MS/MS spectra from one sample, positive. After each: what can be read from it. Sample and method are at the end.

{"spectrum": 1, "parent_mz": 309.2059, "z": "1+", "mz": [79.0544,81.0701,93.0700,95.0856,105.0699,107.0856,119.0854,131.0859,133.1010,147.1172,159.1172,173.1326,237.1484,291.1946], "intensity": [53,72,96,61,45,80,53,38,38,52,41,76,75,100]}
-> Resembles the [M+H-2H2O]+ spectrum of FA 18:2;O3 (m/z 293.2111); the precursor differs by +O. That gives C18H29O4+. The link is tentative. It comes off at 3.8 min.
Peak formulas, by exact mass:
  291.1946: C18H27O3+ loss of H2O
  173.1326: C13H17+ loss of C5H12O4
  159.1172: C12H15+ loss of C6H14O4
  147.1172: C11H15+ loss of C7H14O4
  133.1010: C10H13+ loss of C8H16O4
  131.0859: C10H11+ loss of C8H18O4
  119.0854: C9H11+ loss of C9H18O4
  107.0856: C8H11+
  105.0699: C8H9+
  95.0856: C7H11+
  93.0700: C7H9+
  81.0701: C6H9+
  79.0544: C6H7+

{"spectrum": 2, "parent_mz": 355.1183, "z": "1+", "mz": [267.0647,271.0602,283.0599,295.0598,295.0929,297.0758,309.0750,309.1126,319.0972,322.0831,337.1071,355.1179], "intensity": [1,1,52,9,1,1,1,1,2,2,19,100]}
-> Ion formula C20H19O6+; adduct and structure open. It comes off at 4.1 min.
Peak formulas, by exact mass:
  355.1179: C20H19O6+ (precursor)
  337.1071: C20H17O5+ loss of H2O
  319.0972: C20H15O4+ loss of 2 H2O
  295.0598: C17H11O5+ loss of C3H8O
  283.0599: C16H11O5+ loss of C4H8O

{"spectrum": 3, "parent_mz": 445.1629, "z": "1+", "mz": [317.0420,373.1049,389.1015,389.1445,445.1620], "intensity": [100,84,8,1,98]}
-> Ion formula C25H26NaO6+; adduct and structure open. It comes off at 4.2 min.
Peak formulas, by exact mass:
  445.1620: C25H26NaO6+ (precursor)
  389.1015: C21H18NaO6+ loss of C4H8
  373.1049: C21H18NaO5+ loss of C4H8O
  317.0420: C17H10NaO5+ loss of C8H16O

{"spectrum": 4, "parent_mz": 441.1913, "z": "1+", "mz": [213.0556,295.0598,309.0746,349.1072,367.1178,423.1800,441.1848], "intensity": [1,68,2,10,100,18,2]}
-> Ion formula C25H29O7+; adduct and structure open. It comes off at 4.3 min.
Peak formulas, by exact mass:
  423.1800: C25H27O6+ loss of H2O
  367.1178: C21H19O6+ loss of C4H10O
  295.0598: C17H11O5+ loss of C8H18O2

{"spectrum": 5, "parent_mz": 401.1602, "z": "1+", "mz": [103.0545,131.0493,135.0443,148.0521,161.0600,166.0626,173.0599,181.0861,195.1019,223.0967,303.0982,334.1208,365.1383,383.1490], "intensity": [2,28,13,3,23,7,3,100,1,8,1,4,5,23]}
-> Ion formula C22H25O7+; adduct and structure open. It comes off at 4.6 min.
Peak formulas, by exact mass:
  383.1490: C22H23O6+ loss of H2O
  365.1383: C22H21O5+ loss of 2 H2O
  223.0967: C12H15O4+ loss of C10H10O3
  181.0861: C10H13O3+
  161.0600: C10H9O2+
  135.0443: C8H7O2+
  131.0493: C9H7O+

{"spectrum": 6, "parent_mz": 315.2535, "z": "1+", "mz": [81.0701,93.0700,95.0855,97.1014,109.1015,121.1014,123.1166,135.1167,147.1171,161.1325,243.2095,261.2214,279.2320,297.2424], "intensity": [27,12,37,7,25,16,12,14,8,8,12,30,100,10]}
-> C18H35O4+; most likely C18H34O4 as [M+H]+. No structure assigned. It comes off at 4.7 min.
Candidates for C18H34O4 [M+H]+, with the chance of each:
  18-hydroxy-(9,10)-epoxy-octadecanoate, O=C(O)CCCCCCCC1OC1CCCCCCCCO (0.10)
  not listed (0.90)
Peak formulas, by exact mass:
  297.2424: C18H33O3+ loss of H2O
  279.2320: C18H31O2+ loss of 2 H2O
  261.2214: C18H29O+ loss of 3 H2O
  161.1325: C12H17+ loss of C6H18O4
  147.1171: C11H15+ loss of C7H20O4
  135.1167: C10H15+ loss of C8H20O4
  123.1166: C9H15+ loss of C9H20O4
  121.1014: C9H13+ loss of C9H22O4
  109.1015: C8H13+
  97.1014: C7H13+
  95.0855: C7H11+
  93.0700: C7H9+
  81.0701: C6H9+

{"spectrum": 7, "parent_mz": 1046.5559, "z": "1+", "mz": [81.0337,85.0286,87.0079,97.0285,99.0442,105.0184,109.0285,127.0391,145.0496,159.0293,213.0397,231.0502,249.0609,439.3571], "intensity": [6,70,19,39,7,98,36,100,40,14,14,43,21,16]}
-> C51H84NO21+; most likely C51H80O21 as [M+NH4]+. No structure assigned. It comes off at 4.7 min.
Peak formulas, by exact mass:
  439.3571: C30H47O2+
  249.0609: C9H13O8+
  231.0502: C9H11O7+
  213.0397: C9H9O6+
  159.0293: C6H7O5+
  145.0496: C6H9O4+
  127.0391: C6H7O3+
  109.0285: C6H5O2+
  105.0184: C3H5O4+
  99.0442: C5H7O2+
  97.0285: C5H5O2+
  87.0079: C3H3O3+
  85.0286: C4H5O2+
  81.0337: C5H5O+

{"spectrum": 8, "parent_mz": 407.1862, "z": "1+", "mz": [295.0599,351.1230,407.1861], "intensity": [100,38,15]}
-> C25H27O5+; most likely C25H26O5 as [M+H]+. No structure assigned. Likely class: Isoflavonoids. It comes off at 4.9 min.
Peak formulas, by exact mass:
  407.1861: C25H27O5+ (precursor)
  351.1230: C21H19O5+ loss of C4H8
  295.0599: C17H11O5+ loss of C8H16

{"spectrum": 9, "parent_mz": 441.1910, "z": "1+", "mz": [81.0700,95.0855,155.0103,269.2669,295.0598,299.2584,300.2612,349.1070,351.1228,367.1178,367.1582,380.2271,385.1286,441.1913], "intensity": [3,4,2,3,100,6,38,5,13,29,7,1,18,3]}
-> Ion formula C25H29O7+; adduct and structure open. It comes off at 5.0 min.
Peak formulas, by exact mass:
  441.1913: C25H29O7+ (precursor)
  385.1286: C21H21O7+ loss of C4H8
  367.1178: C21H19O6+ loss of C4H10O
  351.1228: C21H19O5+ loss of C4H10O2
  295.0598: C17H11O5+ loss of C8H18O2

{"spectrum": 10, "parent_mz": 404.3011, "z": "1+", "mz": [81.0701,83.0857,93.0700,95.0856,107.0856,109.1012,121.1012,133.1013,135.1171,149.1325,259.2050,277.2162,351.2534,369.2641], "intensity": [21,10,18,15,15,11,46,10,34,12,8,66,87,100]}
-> C21H42NO6+; most likely C21H38O6 as [M+NH4]+. No structure assigned. It comes off at 5.0 min.
Peak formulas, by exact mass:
  369.2641: C21H37O5+ loss of H2O + NH3
  351.2534: C21H35O4+ loss of 2 H2O + NH3
  277.2162: C18H29O2+ loss of C3H13NO4
  259.2050: C18H27O+ loss of C3H15NO5
  149.1325: C11H17+
  135.1171: C10H15+
  133.1013: C10H13+
  121.1012: C9H13+
  109.1012: C8H13+
  107.0856: C8H11+
  95.0856: C7H11+
  93.0700: C7H9+
  83.0857: C6H11+
  81.0701: C6H9+

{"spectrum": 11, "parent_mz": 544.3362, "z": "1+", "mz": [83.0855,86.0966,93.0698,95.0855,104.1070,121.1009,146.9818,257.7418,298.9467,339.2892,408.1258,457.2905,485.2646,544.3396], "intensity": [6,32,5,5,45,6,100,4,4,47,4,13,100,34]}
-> C26H52NNaO7P+; most likely C26H52NO7P as [M+Na]+. No structure assigned. Likely class: Glycerophospholipids. It comes off at 5.2 min.
Peak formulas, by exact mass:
  544.3396: C26H52NNaO7P+ (precursor)
  485.2646: C23H43NaO7P+ loss of C3H9N
  339.2892: C21H39O3+
  146.9818: C2H5NaO4P+
  121.1009: C9H13+
  104.1070: C5H14NO+
  95.0855: C7H11+
  93.0698: C7H9+
  86.0966: C5H12N+
  83.0855: C6H11+

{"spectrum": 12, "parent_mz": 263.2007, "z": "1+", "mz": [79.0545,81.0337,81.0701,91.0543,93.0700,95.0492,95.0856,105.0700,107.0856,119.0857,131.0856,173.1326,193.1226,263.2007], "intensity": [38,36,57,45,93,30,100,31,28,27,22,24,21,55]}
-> Ion formula C17H27O2+; adduct and structure open. It comes off at 5.3 min.
Peak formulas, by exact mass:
  263.2007: C17H27O2+ (precursor)
  193.1226: C12H17O2+ loss of C5H10
  173.1326: C13H17+ loss of C4H10O2
  131.0856: C10H11+ loss of C7H16O2
  119.0857: C9H11+ loss of C8H16O2
  107.0856: C8H11+ loss of C9H16O2
  105.0700: C8H9+ loss of C9H18O2
  95.0856: C7H11+ loss of C10H16O2
  95.0492: C6H7O+ loss of C11H20O
  93.0700: C7H9+ loss of C10H18O2
  91.0543: C7H7+ loss of C10H20O2
  81.0701: C6H9+ loss of C11H18O2
  81.0337: C5H5O+ loss of C12H22O
  79.0545: C6H7+ loss of C11H20O2

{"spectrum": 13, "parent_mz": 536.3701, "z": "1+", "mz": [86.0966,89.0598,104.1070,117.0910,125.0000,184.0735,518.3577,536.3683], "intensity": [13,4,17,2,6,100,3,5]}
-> Lipid: LPC 19:1 (C27H54NO7P, [M+H]+). It comes off at 5.3 min.
Peak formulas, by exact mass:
  536.3683: C27H55NO7P+ (precursor)
  184.0735: C5H15NO4P+
  125.0000: C2H6O4P+
  104.1070: C5H14NO+
  86.0966: C5H12N+

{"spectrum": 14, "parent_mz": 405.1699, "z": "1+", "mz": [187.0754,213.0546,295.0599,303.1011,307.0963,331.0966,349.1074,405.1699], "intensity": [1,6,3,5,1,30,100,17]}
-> osajin, CC(C)=CCc1c2c(c3occ(-c4ccc(O)cc4)c(=O)c3c1O)C=CC(C)(C)O2 or a close isomer (C25H24O5, [M+H]+). It comes off at 5.6 min.
Candidates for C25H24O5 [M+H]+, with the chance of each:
  osajin, CC(C)=CCc1c2c(c3occ(-c4ccc(O)cc4)c(=O)c3c1O)C=CC(C)(C)O2 (0.46)
  Warangalone, CC(C)=CCc1c2c(c(O)c3c(=O)c(-c4ccc(O)cc4)coc13)C=CC(C)(C)O2 (0.03)
  not listed (0.51)
Peak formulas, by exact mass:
  405.1699: C25H25O5+ (precursor)
  349.1074: C21H17O5+ loss of C4H8
  331.0966: C21H15O4+ loss of C4H10O
  303.1011: C20H15O3+ loss of C5H10O2
  213.0546: C13H9O3+ loss of C12H16O2

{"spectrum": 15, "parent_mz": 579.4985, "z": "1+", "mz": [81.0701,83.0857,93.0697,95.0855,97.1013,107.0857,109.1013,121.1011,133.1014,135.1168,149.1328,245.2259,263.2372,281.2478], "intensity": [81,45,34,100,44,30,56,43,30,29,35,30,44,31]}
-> Ion formula C36H67O5+; adduct and structure open. Another ion of the same compound would help confirm this. It comes off at 6.4 min.
Peak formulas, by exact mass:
  281.2478: C18H33O2+
  263.2372: C18H31O+
  245.2259: C18H29+
  149.1328: C11H17+
  135.1168: C10H15+
  133.1014: C10H13+
  121.1011: C9H13+
  109.1013: C8H13+
  107.0857: C8H11+
  97.1013: C7H13+
  95.0855: C7H11+
  93.0697: C7H9+
  83.0857: C6H11+
  81.0701: C6H9+

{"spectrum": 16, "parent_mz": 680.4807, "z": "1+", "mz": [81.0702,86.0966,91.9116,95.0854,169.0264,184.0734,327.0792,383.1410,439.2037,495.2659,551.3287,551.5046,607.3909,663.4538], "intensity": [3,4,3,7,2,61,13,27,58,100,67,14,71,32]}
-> Ion formula C42H67NO4P+; adduct and structure open. It comes off at 7.7 min.
Peak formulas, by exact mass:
  663.4538: C42H64O4P+ loss of NH3
  607.3909: C38H56O4P+ loss of C4H11N
  551.5046: C38H65NO+•
  551.3287: C34H48O4P+ loss of C8H19N
  495.2659: C30H40O4P+ loss of C12H27N
  439.2037: C26H32O4P+
  383.1410: C22H24O4P+
  184.0734: C5H15NO4P+
  95.0854: C7H11+

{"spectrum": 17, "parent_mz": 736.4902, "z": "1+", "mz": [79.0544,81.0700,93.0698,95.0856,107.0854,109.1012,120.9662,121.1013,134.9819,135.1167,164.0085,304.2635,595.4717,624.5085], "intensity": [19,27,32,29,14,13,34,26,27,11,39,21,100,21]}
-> C41H71NO8P+; most likely C41H70NO8P as [M+H]+. No structure assigned. It comes off at 7.7 min.
Peak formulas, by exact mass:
  595.4717: C39H63O4+ loss of C2H8NO4P
  304.2635: C20H34NO+
  135.1167: C10H15+
  121.1013: C9H13+
  109.1012: C8H13+
  107.0854: C8H11+
  95.0856: C7H11+
  93.0698: C7H9+
  81.0700: C6H9+
  79.0544: C6H7+

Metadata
Source: Cucumis melo
Acquired on: Q Exactive
This injection: material: root; treatment: Pseudomonas 1606 and 3610 together
Project: bacterized plants
Repository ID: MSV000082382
